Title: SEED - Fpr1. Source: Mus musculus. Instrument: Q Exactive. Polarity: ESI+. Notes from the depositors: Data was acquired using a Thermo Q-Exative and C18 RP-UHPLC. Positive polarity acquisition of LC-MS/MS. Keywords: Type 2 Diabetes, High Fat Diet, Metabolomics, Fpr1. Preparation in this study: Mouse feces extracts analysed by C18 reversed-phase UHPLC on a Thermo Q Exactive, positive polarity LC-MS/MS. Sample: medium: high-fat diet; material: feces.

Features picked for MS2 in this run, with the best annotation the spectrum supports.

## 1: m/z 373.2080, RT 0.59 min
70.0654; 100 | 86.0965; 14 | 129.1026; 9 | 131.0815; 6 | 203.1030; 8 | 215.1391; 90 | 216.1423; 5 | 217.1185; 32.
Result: C16H29N4O6+; most likely C16H28N4O6 as [M+H]+. No structure assigned. Estimated probability 0.99.
Structure candidates for C16H28N4O6 [M+H]+, most likely first: CC(NC(=O)C(N)CO)C(=O)N1CCCC1C(=O)NC(C(=O)O)C(C)C (in silico): 0.06 | CC(N)C(=O)NC(CO)C(=O)N1CCCC1C(=O)NC(C(=O)O)C(C)C (in silico): 0.06 | other: 0.88
Fragment ions: 70.0654 C4H8N+ | 86.0965 C5H12N+ | 129.1026 C6H13N2O+ | 131.0815 C5H11N2O2+ | 203.1030 C8H15N2O4+ | 215.1391 C10H19N2O3+ | 217.1185 C9H17N2O4+

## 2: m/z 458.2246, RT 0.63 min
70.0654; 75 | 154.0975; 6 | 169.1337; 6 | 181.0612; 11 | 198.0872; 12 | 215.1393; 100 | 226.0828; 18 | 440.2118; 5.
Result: C19H32N5O8+; most likely C19H31N5O8 as [M+H]+. No structure assigned. Estimated probability 0.95.
Structure candidates for C19H31N5O8 [M+H]+, most likely first: CC(C)C(NC(=O)C1CCCN1C(=O)C(CC(=O)O)NC(=O)C(N)CCC(N)=O)C(=O)O (in silico): 0.11 | other: 0.89
Fragment ions: 70.0654 C4H8N+ | 154.0975 C7H12N3O+ | 169.1337 C9H17N2O+ | 181.0612 C8H9N2O3+ | 198.0872 C8H12N3O3+ | 215.1393 C10H19N2O3+ | 226.0828 C9H12N3O4+

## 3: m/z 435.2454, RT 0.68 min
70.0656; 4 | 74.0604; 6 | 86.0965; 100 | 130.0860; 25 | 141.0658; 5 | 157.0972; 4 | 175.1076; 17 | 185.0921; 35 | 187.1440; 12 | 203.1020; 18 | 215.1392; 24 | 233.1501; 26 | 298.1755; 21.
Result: C18H35N4O8+; most likely C18H34N4O8 as [M+H]+. No structure assigned. Estimated probability 0.99.
Structure candidates for C18H34N4O8 [M+H]+, most likely first: CC(C)CC(NC(=O)C(NC(=O)C(N)C(C)O)C(C)O)C(=O)NC(C(=O)O)C(C)O (in silico): 0.12 | other: 0.88
Fragment ions: 70.0656 C4H8N+ | 74.0604 C3H8NO+ | 86.0965 C5H12N+ | 130.0860 C6H12NO2+ | 141.0658 C6H9N2O2+ | 157.0972 C7H13N2O2+ | 175.1076 C7H15N2O3+ | 185.0921 C8H13N2O3+ | 187.1440 C9H19N2O2+ | 203.1020 C8H15N2O4+ | 215.1392 C10H19N2O3+ | 233.1501 C10H21N2O4+ | 298.1755 C14H24N3O4+

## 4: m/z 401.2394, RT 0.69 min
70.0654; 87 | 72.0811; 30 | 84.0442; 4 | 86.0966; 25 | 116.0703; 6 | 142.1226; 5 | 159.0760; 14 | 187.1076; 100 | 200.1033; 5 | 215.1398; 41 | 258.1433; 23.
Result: C18H33N4O6+; most likely C18H32N4O6 as [M+H]+. No structure assigned. Class: Polypeptides. Estimated probability 0.96.
Structure candidates for C18H32N4O6 [M+H]+, most likely first: CC(C)CC(N)C(=O)NC(C(=O)N1CCCC1C(=O)NC(C)C(=O)O)C(C)O (in silico): 0.07 | CCC(C)C(N)C(=O)NC(C(=O)N1CCCC1C(=O)NC(C)C(=O)O)C(C)O (in silico): 0.03 | other: 0.90
Fragment ions: 70.0654 C4H8N+ | 72.0811 C4H10N+ | 84.0442 C4H6NO+ | 86.0966 C5H12N+ | 116.0703 C5H10NO2+ | 142.1226 C8H16NO+ | 159.0760 C6H11N2O3+ | 187.1076 C8H15N2O3+ | 200.1033 C8H14N3O3+ | 215.1398 C10H19N2O3+

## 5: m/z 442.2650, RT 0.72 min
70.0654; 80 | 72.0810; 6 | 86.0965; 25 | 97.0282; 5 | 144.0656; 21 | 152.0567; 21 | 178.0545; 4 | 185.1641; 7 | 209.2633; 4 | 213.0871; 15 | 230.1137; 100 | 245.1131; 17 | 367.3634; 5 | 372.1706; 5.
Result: C20H36N5O6+; most likely C20H35N5O6 as [M+H]+. No structure assigned. Estimated probability 0.96.
Structure candidates for C20H35N5O6 [M+H]+, most likely first: CC(C)CC(N)C(=O)NC(C(=O)N1CCCC1C(=O)NC(CC(N)=O)C(=O)O)C(C)C (in silico): 0.07 | CCC(C)C(N)C(=O)NC(C(=O)N1CCCC1C(=O)NC(CC(N)=O)C(=O)O)C(C)C (in silico): 0.04 | other: 0.89
Fragment ions: 70.0654 C4H8N+ | 72.0810 C4H10N+ | 86.0965 C5H12N+ | 97.0282 C5H5O2+ | 144.0656 C6H10NO3+ | 152.0567 C5H6N5O+ | 185.1641 C10H21N2O+ | 213.0871 C9H13N2O4+ | 230.1137 C9H16N3O4+ | 245.1131 C10H17N2O5+

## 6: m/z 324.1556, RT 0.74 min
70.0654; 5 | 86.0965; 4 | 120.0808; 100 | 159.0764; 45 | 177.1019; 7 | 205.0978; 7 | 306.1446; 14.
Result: C15H22N3O5+; most likely C15H21N3O5 as [M+H]+. No structure assigned. Estimated probability 0.99.
Structure candidates for C15H21N3O5 [M+H]+, most likely first: Phe-Gly-Thr, CC(O)C(NC(=O)CNC(=O)C(N)Cc1ccccc1)C(=O)O: 0.45 | other: 0.55
Fragment ions: 70.0654 C4H8N+ | 86.0965 C5H12N+ | 120.0808 C8H10N+ | 159.0764 C6H11N2O3+ | 177.1019 C10H13N2O+ | 205.0978 C11H13N2O2+ | 306.1446 C15H20N3O4+ loss of H2O

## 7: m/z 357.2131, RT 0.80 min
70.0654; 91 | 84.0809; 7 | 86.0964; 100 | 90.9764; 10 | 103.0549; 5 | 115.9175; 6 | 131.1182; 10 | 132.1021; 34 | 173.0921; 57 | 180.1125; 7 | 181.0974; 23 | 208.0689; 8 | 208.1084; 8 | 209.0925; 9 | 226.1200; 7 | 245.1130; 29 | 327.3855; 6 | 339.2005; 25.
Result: C16H29N4O5+; most likely C16H28N4O5 as [M+H]+. No structure assigned. Estimated probability 0.95.
Fragment ions: 70.0654 C4H8N+ | 84.0809 C5H10N+ | 86.0964 C5H12N+ | 103.0549 C8H7+ | 131.1182 C6H15N2O+ | 132.1021 C6H14NO2+ | 173.0921 C7H13N2O3+ | 180.1125 C9H14N3O+ | 181.0974 C9H13N2O2+ | 208.1084 C10H14N3O2+ | 209.0925 C10H13N2O3+ | 245.1130 C10H17N2O5+

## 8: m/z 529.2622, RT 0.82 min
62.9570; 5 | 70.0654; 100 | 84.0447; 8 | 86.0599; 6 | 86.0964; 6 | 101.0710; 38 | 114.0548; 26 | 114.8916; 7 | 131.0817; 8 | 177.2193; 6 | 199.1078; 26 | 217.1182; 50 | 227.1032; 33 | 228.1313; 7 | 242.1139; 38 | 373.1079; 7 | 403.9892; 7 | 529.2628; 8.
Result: C22H37N6O9+; most likely C22H36N6O9 as [M+H]+. No structure assigned. Estimated probability 0.94.
Fragment ions: 70.0654 C4H8N+ | 84.0447 C4H6NO+ | 86.0599 C4H8NO+ | 86.0964 C5H12N+ | 101.0710 C4H9N2O+ | 114.0548 C5H8NO2+ | 131.0817 C5H11N2O2+ | 199.1078 C9H15N2O3+ | 217.1182 C9H17N2O4+ | 242.1139 C10H16N3O4+ | 529.2628 C22H37N6O9+ (precursor)

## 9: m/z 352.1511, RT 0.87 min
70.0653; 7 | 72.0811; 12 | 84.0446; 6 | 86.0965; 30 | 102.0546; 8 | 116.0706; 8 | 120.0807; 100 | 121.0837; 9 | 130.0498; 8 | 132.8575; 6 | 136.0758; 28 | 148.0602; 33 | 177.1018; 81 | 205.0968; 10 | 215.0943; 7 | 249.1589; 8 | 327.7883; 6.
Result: C16H22N3O6+; most likely C16H21N3O6 as [M+H]+. No structure assigned. Estimated probability 0.98.
Structure candidates for C16H21N3O6 [M+H]+, most likely first: Gly-Phe-Glu, NCC(=O)NC(Cc1ccccc1)C(=O)NC(CCC(=O)O)C(=O)O: 0.06 | Phe-Gly-Glu, NC(Cc1ccccc1)C(=O)NCC(=O)NC(CCC(=O)O)C(=O)O: 0.05 | other: 0.89
Fragment ions: 70.0653 C4H8N+ | 72.0811 C4H10N+ | 84.0446 C4H6NO+ | 86.0965 C5H12N+ | 102.0546 C4H8NO2+ | 116.0706 C5H10NO2+ | 120.0807 C8H10N+ | 130.0498 C5H8NO3+ | 136.0758 C8H10NO+ | 148.0602 C5H10NO4+ | 177.1018 C10H13N2O+ | 205.0968 C11H13N2O2+ | 249.1589 C14H21N2O2+

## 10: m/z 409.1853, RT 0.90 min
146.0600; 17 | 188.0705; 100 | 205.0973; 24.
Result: Ion formula C22H25N4O4+; adduct and structure open. Estimated probability 0.99.
Structure candidates for C11H12N2O2 [2M+H]+, most likely first: Tryptophan, NC(Cc1c[nH]c2ccccc12)C(=O)O: 0.30 | other: 0.70
Fragment ions: 146.0600 C9H8NO+ | 188.0705 C11H10NO2+ | 205.0973 C11H13N2O2+

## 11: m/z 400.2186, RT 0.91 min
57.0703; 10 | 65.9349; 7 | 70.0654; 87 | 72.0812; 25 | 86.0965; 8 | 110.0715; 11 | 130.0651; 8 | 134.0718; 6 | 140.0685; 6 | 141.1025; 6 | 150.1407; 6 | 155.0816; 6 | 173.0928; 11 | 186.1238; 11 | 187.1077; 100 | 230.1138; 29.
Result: C17H30N5O6+; most likely C17H29N5O6 as [M+H]+. No structure assigned. Estimated probability 0.95.
Structure candidates for C17H29N5O6 [M+H]+, most likely first: CC(NC(=O)C1CCCN1C(=O)C(NC(=O)C(N)CC(N)=O)C(C)C)C(=O)O (in silico): 0.18 | other: 0.82
Fragment ions: 57.0703 C4H9+ | 70.0654 C4H8N+ | 72.0812 C4H10N+ | 86.0965 C5H12N+ | 110.0715 C5H8N3+ | 130.0651 C9H8N+ | 134.0718 C7H8N3+ | 141.1025 C7H13N2O+ | 155.0816 C7H11N2O2+ | 173.0928 C7H13N2O3+ | 186.1238 C8H16N3O2+ | 187.1077 C8H15N2O3+ | 230.1138 C9H16N3O4+

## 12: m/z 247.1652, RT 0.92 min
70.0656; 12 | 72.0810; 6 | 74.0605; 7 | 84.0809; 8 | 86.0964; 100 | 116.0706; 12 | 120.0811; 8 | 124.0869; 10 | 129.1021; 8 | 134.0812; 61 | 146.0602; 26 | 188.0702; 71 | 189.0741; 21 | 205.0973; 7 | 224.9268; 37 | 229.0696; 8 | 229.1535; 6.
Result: C11H23N2O4+; most likely C11H22N2O4 as [M+H]+. No structure assigned. Estimated probability 0.96.
Fragment ions: 70.0656 C4H8N+ | 72.0810 C4H10N+ | 74.0605 C3H8NO+ | 84.0809 C5H10N+ | 86.0964 C5H12N+ | 116.0706 C5H10NO2+ | 120.0811 C8H10N+ | 129.1021 C6H13N2O+ | 134.0812 C5H12NO3+

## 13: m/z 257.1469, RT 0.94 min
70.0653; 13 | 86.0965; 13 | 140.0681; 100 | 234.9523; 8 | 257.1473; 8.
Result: Ion formula C10H22N2NaO4+; adduct and structure open. Estimated probability 0.97.
Fragment ions: 70.0653 C4H8N+ | 86.0965 C5H12N+ | 140.0681 C5H11NNaO2+ | 257.1473 C10H22N2NaO4+ (precursor)

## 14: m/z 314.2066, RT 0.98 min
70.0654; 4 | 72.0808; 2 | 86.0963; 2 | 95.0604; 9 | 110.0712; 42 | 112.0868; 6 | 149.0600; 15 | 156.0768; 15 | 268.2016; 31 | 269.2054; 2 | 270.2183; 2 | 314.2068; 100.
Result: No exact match. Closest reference: a known compound, CCCCCCCC(C)NC(Cc1cnc[nH]1)C(=O)O ([M+H]+ 282.2176), shifted by +31.9898 (+O2). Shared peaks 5, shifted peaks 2. Likely C15H27N3O4, observed as [M+H]+. Most simply two more oxygens, position undetermined. The link is tentative.
Fragment ions: 95.0604 C5H7N2+ | 110.0712 C5H8N3+ | 112.0868 C5H10N3+ | 156.0768 C6H10N3O2+ | 268.2016 C14H26N3O2+ loss of CH2O2 | 270.2183 C14H28N3O2+ loss of CO2 | 314.2068 C15H28N3O4+ (precursor)

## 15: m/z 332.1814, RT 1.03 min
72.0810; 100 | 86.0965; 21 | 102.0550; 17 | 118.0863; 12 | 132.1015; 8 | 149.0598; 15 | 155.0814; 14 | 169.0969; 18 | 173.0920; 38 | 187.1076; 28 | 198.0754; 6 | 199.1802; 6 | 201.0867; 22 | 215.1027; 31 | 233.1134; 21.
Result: C14H26N3O6+; most likely C14H25N3O6 as [M+H]+. No structure assigned. Estimated probability 1.00.
Fragment ions: 72.0810 C4H10N+ | 86.0965 C5H12N+ | 102.0550 C4H8NO2+ | 118.0863 C5H12NO2+ | 132.1015 C6H14NO2+ | 149.0598 C9H9O2+ | 155.0814 C7H11N2O2+ | 169.0969 C8H13N2O2+ | 173.0920 C7H13N2O3+ | 187.1076 C8H15N2O3+ | 198.0754 C9H12NO4+ | 199.1802 C11H23N2O+ | 201.0867 C8H13N2O4+ | 215.1027 C9H15N2O4+ | 233.1134 C9H17N2O5+ loss of C5H9NO

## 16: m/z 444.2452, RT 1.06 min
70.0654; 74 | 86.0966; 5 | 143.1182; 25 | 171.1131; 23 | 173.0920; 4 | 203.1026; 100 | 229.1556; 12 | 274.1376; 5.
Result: C19H34N5O7+; most likely C19H33N5O7 as [M+H]+. No structure assigned. Estimated probability 0.99.
Fragment ions: 70.0654 C4H8N+ | 86.0966 C5H12N+ | 143.1182 C7H15N2O+ | 171.1131 C8H15N2O2+ | 173.0920 C7H13N2O3+ | 203.1026 C8H15N2O4+ | 229.1556 C11H21N2O3+

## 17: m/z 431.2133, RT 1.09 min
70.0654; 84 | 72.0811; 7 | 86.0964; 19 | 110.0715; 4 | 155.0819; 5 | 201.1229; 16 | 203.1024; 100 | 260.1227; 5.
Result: C18H31N4O8+; most likely C18H30N4O8 as [M+H]+. No structure assigned. Class: Polypeptides. Estimated probability 0.99.
Structure candidates for C18H30N4O8 [M+H]+, most likely first: CCC(C)C(NC(=O)C(N)CC(=O)O)C(=O)N1CCCC1C(=O)NC(CO)C(=O)O (in silico): 0.11 | CC(C)CC(NC(=O)C(N)CC(=O)O)C(=O)N1CCCC1C(=O)NC(CO)C(=O)O (in silico): 0.06 | other: 0.83
Fragment ions: 70.0654 C4H8N+ | 72.0811 C4H10N+ | 86.0964 C5H12N+ | 110.0715 C5H8N3+ | 155.0819 C7H11N2O2+ | 201.1229 C9H17N2O3+ | 203.1024 C8H15N2O4+

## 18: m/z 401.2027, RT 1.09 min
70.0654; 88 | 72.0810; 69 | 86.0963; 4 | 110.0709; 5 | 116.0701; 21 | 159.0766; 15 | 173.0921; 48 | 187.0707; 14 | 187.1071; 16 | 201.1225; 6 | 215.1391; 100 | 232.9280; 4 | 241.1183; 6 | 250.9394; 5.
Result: C17H29N4O7+; most likely C17H28N4O7 as [M+H]+. No structure assigned. Estimated probability 0.98.
Fragment ions: 70.0654 C4H8N+ | 72.0810 C4H10N+ | 86.0963 C5H12N+ | 110.0709 C5H8N3+ | 116.0701 C5H10NO2+ | 159.0766 C6H11N2O3+ | 173.0921 C7H13N2O3+ | 187.0707 C7H11N2O4+ | 187.1071 C8H15N2O3+ | 201.1225 C9H17N2O3+ | 215.1391 C10H19N2O3+ | 241.1183 C11H17N2O4+

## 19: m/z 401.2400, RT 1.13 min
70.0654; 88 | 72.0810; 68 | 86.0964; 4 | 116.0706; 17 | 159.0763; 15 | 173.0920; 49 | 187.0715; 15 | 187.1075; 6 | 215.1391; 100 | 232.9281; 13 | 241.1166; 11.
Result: C18H33N4O6+; most likely C18H32N4O6 as [M+H]+. No structure assigned. Estimated probability 0.95.
Structure candidates for C18H32N4O6 [M+H]+, most likely first: CC(C)C(N)C(=O)NC(CO)C(=O)N1CCCC1C(=O)NC(C(=O)O)C(C)C (in silico): 0.07 | CC(C)C(NC(=O)C1CCCN1C(=O)C(NC(=O)C(N)CO)C(C)C)C(=O)O (in silico): 0.04 | other: 0.89
Fragment ions: 70.0654 C4H8N+ | 72.0810 C4H10N+ | 86.0964 C5H12N+ | 116.0706 C5H10NO2+ | 159.0763 C6H11N2O3+ | 173.0920 C7H13N2O3+ | 187.0715 C7H11N2O4+ | 187.1075 C8H15N2O3+ | 215.1391 C10H19N2O3+

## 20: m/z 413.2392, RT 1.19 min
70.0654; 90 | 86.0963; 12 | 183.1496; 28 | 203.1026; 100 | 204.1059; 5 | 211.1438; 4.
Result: C19H33N4O6+; most likely C19H32N4O6 as [M+H]+. No structure assigned. Class: Polypeptides. Estimated probability 0.99.
Fragment ions: 70.0654 C4H8N+ | 86.0963 C5H12N+ | 183.1496 C10H19N2O+ | 203.1026 C8H15N2O4+ | 211.1438 C11H19N2O2+

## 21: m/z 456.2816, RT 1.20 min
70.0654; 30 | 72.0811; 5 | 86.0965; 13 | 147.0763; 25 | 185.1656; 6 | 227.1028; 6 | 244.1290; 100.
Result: C21H38N5O6+; most likely C21H37N5O6 as [M+H]+. No structure assigned. Estimated probability 0.99.
Structure candidates for C21H37N5O6 [M+H]+, most likely first: CC(C)CC(N)C(=O)NC(C(=O)N1CCCC1C(=O)NC(CCC(N)=O)C(=O)O)C(C)C (in silico): 0.07 | CCC(C)C(N)C(=O)NC(C(=O)N1CCCC1C(=O)NC(CCC(N)=O)C(=O)O)C(C)C (in silico): 0.04 | other: 0.89
Fragment ions: 70.0654 C4H8N+ | 72.0811 C4H10N+ | 86.0965 C5H12N+ | 147.0763 C5H11N2O3+ | 185.1656 C10H21N2O+ | 227.1028 C10H15N2O4+ | 244.1290 C10H18N3O4+

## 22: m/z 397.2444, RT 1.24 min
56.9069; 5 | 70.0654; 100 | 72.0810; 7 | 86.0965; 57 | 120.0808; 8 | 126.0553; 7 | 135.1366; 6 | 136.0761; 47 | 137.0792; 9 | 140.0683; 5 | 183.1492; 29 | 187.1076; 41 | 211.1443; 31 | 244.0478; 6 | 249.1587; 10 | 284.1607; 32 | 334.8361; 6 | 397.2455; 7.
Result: C19H33N4O5+; most likely C19H32N4O5 as [M+H]+. No structure assigned. Class: Polypeptides. Estimated probability 0.98.
Structure candidates for C19H32N4O5 [M+H]+, most likely first: CC(C)CC(N)C(=O)N1CCCC1C(=O)N1CCCC1C(=O)NC(C)C(=O)O (in silico): 0.07 | CCC(C)C(N)C(=O)N1CCCC1C(=O)N1CCCC1C(=O)NC(C)C(=O)O (in silico): 0.07 | other: 0.86
Fragment ions: 70.0654 C4H8N+ | 72.0810 C4H10N+ | 86.0965 C5H12N+ | 120.0808 C8H10N+ | 126.0553 C6H8NO2+ | 136.0761 C8H10NO+ | 183.1492 C10H19N2O+ | 187.1076 C8H15N2O3+ | 211.1443 C11H19N2O2+ | 249.1587 C14H21N2O2+ | 284.1607 C13H22N3O4+ | 397.2455 C19H33N4O5+ (precursor)

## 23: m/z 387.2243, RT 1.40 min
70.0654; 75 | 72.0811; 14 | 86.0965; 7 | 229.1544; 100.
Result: C17H31N4O6+; most likely C17H30N4O6 as [M+H]+. No structure assigned. Estimated probability 0.97.
Structure candidates for C17H30N4O6 [M+H]+, most likely first: CCC(C)C(NC(=O)C1CCCN1C(=O)CNC(=O)C(N)C(C)O)C(=O)O (in silico): 0.08 | CC(C)CC(NC(=O)C1CCCN1C(=O)CNC(=O)C(N)C(C)O)C(=O)O (in silico): 0.05 | other: 0.87
Fragment ions: 70.0654 C4H8N+ | 72.0811 C4H10N+ | 86.0965 C5H12N+ | 229.1544 C11H21N2O3+

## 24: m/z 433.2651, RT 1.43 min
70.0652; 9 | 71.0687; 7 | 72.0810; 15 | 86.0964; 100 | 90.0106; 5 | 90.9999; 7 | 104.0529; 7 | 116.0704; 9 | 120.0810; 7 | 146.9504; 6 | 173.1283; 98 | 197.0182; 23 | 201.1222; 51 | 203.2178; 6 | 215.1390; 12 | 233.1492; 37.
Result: C19H37N4O7+; most likely C19H36N4O7 as [M+H]+. No structure assigned. Estimated probability 0.96.
Fragment ions: 70.0652 C4H8N+ | 72.0810 C4H10N+ | 86.0964 C5H12N+ | 116.0704 C5H10NO2+ | 120.0810 C8H10N+ | 173.1283 C8H17N2O2+ | 215.1390 C10H19N2O3+ | 233.1492 C10H21N2O4+

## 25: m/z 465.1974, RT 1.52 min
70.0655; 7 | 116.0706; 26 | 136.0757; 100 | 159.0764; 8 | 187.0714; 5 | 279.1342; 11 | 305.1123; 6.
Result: C21H29N4O8+; most likely C21H28N4O8 as [M+H]+. No structure assigned. Estimated probability 0.99.
Fragment ions: 70.0655 C4H8N+ | 116.0706 C5H10NO2+ | 136.0757 C8H10NO+ | 159.0764 C6H11N2O3+ | 187.0714 C7H11N2O4+ | 279.1342 C14H19N2O4+ | 305.1123 C15H17N2O5+

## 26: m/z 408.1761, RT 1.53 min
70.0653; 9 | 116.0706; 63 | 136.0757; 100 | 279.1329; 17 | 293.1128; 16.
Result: C19H26N3O7+; most likely C19H25N3O7 as [M+H]+. No structure assigned. Estimated probability 0.99.
Structure candidates for C19H25N3O7 [M+H]+, most likely first: NC(CCC(=O)NC(Cc1ccc(O)cc1)C(=O)N1CCCC1C(=O)O)C(=O)O (in silico): 0.13 | Tyr-Glu-Pro, NC(Cc1ccc(O)cc1)C(=O)NC(CCC(=O)O)C(=O)N1CCCC1C(=O)O: 0.04 | other: 0.83
Fragment ions: 70.0653 C4H8N+ | 116.0706 C5H10NO2+ | 136.0757 C8H10NO+ | 279.1329 C14H19N2O4+ | 293.1128 C14H17N2O5+

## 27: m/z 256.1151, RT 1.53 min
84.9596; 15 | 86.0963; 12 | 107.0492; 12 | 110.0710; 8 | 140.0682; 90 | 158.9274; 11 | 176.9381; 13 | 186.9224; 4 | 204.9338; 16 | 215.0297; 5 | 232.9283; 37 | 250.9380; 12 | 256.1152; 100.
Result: C10H19NNaO5+; most likely C10H19NO5 as [M+Na]+. No structure assigned. Class: Carboxylic acids and derivatives. Another ion of the same compound would help confirm this. Estimated probability 0.91.
Fragment ions: 86.0963 C5H12N+ | 107.0492 C7H7O+ | 140.0682 C5H11NNaO2+ | 256.1152 C10H19NNaO5+ (precursor)

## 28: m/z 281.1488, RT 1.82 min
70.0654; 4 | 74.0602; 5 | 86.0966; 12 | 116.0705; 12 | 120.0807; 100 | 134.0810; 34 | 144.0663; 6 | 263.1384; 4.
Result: C14H21N2O4+; most likely C14H20N2O4 as [M+H]+. No structure assigned. Class: Carboxylic acids and derivatives. Estimated probability 0.99.
Structure candidates for C14H20N2O4 [M+H]+, most likely first: COC(=O)C(NC(=O)C(N)Cc1ccccc1)C(C)O (in silico): 0.21 | other: 0.79
Fragment ions: 70.0654 C4H8N+ | 74.0602 C3H8NO+ | 86.0966 C5H12N+ | 116.0705 C5H10NO2+ | 120.0807 C8H10N+ | 134.0810 C5H12NO3+ | 144.0663 C6H10NO3+ | 263.1384 C14H19N2O3+ loss of H2O

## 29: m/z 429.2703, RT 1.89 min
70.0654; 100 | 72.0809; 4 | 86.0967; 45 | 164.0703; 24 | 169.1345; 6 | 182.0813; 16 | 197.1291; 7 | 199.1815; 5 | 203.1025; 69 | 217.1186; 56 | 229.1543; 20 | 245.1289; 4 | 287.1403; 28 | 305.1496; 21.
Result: C20H37N4O6+; most likely C20H36N4O6 as [M+H]+. No structure assigned. Class: Polypeptides. Estimated probability 0.94.
Fragment ions: 70.0654 C4H8N+ | 72.0809 C4H10N+ | 86.0967 C5H12N+ | 164.0703 C9H10NO2+ | 169.1345 C9H17N2O+ | 182.0813 C9H12NO3+ | 197.1291 C10H17N2O2+ | 203.1025 C8H15N2O4+ | 217.1186 C9H17N2O4+ | 229.1543 C11H21N2O3+
